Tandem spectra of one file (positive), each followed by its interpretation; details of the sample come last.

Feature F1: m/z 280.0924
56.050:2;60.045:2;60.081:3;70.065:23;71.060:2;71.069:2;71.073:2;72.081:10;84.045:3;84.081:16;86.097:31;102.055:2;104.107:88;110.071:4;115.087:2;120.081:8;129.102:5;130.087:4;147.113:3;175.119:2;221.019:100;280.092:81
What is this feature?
C8H20NO6P, [M+Na]+: Glycero-3-phosphocholine or an isomer (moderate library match). C[N+](C)(C)CCOP(=O)([O-])OCC(O)CO. tR 0.4 min.
Peak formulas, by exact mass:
  60.081: C3H10N+
  86.097: C5H12N+
  104.107: C5H14NO+
  221.019: C5H11NaO6P+
  280.092: C8H20NNaO6P+ precursor

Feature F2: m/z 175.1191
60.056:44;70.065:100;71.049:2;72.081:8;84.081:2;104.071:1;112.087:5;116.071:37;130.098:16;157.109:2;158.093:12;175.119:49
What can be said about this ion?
Level 2: Arginine | C6H14N4O2 | [M+H]+ | N=C(N)NCCCC(N)C(=O)O. (Carboxylic acids and derivatives). tR 0.5 min.
Peak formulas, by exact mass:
  70.065: C4H8N+
  71.049: C4H7O+
  72.081: C4H10N+
  112.087: C5H10N3+
  116.071: C5H10NO2+ from *CCCC(N)C(=O)O
  130.098: C5H12N3O+
  158.093: C6H12N3O2+
  175.119: C6H15N4O2+ precursor

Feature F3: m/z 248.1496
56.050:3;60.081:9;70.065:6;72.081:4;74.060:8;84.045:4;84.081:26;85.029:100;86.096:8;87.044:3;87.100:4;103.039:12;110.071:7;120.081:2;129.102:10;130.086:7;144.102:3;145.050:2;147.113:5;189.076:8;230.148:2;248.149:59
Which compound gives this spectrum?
CAR 4:0;O, C11H21NO5, [M+H]+; acylcarnitine by its class-specific fragments. tR 0.5 min.
Peak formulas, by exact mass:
  60.081: C3H10N+
  70.065: C4H8N+
  72.081: C4H10N+
  74.060: C3H8NO+
  84.081: C5H10N+
  85.029: C4H5O2+
  86.096: C5H12N+
  103.039: C4H7O3+
  130.086: C6H12NO2+
  189.076: C8H13O5+
  248.149: C11H22NO5+ precursor

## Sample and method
Species: Mus musculus
Mass spectrometer: Q Exactive
Sample: material: cecum tissue; treatment: Trypanosoma cruzi infection; method: reverse phase C8, positive ESI, Q Exactive Plus, ddMS2; health: Chagas disease; time: 12 days post infection
Data set: Mice GIMap Large-Intestine Positive
